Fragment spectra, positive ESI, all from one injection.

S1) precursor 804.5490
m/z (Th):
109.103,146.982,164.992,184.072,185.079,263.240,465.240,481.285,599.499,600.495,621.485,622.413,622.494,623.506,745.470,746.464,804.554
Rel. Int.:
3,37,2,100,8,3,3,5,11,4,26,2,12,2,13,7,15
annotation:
-,-,-,-,-,-,-,C21H47NaO8P+,-,-,-,-,-,-,C41H71NaO8P+ loss of C3H9N,-,C44H80NNaO8P+ precursor
Interpretation: Composition C44H80NNaO8P+; not identified further. Likely class: Glycerophospholipids. Estimated probability 0.98. Eluted at 430 s.

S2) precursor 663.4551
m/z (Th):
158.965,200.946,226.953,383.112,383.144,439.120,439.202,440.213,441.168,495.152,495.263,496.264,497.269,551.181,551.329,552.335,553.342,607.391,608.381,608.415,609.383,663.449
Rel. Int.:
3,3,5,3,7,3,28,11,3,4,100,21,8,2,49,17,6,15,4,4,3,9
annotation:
-,-,-,-,C22H24O4P+,-,C26H32O4P+,-,-,-,C30H40O4P+ loss of C12H24,-,-,-,C34H48O4P+ loss of C8H16,-,-,C38H56O4P+ loss of C4H8,-,-,-,C42H64O4P+ precursor
Interpretation: C42H63O4P, [M+H]+: Tris(2,4-di-tert-butylphenyl)phosphate or an isomer (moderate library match). CC(C)(C)c1ccc(OP(=O)(Oc2ccc(C(C)(C)C)cc2C(C)(C)C)Oc2ccc(C(C)(C)C)cc2C(C)(C)C)c(C(C)(C)C)c1. Eluted at 590 s.

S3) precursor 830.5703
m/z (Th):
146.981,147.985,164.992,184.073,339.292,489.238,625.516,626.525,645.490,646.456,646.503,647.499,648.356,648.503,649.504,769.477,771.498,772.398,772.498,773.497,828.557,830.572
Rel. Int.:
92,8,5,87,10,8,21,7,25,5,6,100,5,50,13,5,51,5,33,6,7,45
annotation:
C2H5NaO4P+,-,C2H7NaO5P+,-,-,C25H39NaO6P+,-,-,-,-,-,-,-,-,-,-,C43H73NaO8P+ loss of C3H9N,-,-,-,-,C46H82NNaO8P+ precursor
Interpretation: [M+Na]+ of PC 38:5, C46H82NO8P. Estimated probability 0.92. Eluted at 453 s.

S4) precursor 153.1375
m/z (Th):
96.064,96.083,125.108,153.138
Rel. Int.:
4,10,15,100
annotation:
-,-,C7H13N2+ loss of C2H4,C9H17N2+ precursor
Interpretation: Composition C9H17N2+; not identified further. Estimated probability 1.00. Eluted at 611 s.

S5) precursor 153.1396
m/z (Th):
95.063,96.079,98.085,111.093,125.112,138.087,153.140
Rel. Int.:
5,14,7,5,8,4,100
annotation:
-,C6H10N+ loss of C3H7N,-,C6H11N2+ loss of C3H6,-,-,C9H17N2+ precursor
Interpretation: Composition C9H17N2+; not identified further. Estimated probability 1.00. Eluted at 581 s.

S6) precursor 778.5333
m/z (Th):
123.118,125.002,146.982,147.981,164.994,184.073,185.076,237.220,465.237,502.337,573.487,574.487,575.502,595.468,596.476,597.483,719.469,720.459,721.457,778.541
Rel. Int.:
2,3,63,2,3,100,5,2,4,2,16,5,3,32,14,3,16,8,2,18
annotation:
-,-,-,-,-,C5H15NO4P+,-,-,-,-,C37H65O4+,-,-,-,-,-,C41H68O8P+ loss of C3H9N,C40H67NO8P+ loss of C4H10,-,-
Interpretation: [M+H]+ of PC 36:6, C44H76NO8P. Estimated probability 0.96. Eluted at 418 s.

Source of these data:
Source given for the study: animalia
Acquired on: maXis
Preparation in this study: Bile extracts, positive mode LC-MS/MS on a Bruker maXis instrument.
Method: positive mode LC-MS/MS, maXis
Material: bile
Dataset: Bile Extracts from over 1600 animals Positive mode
Keywords: Bile Acids, Animals, Bile Salts
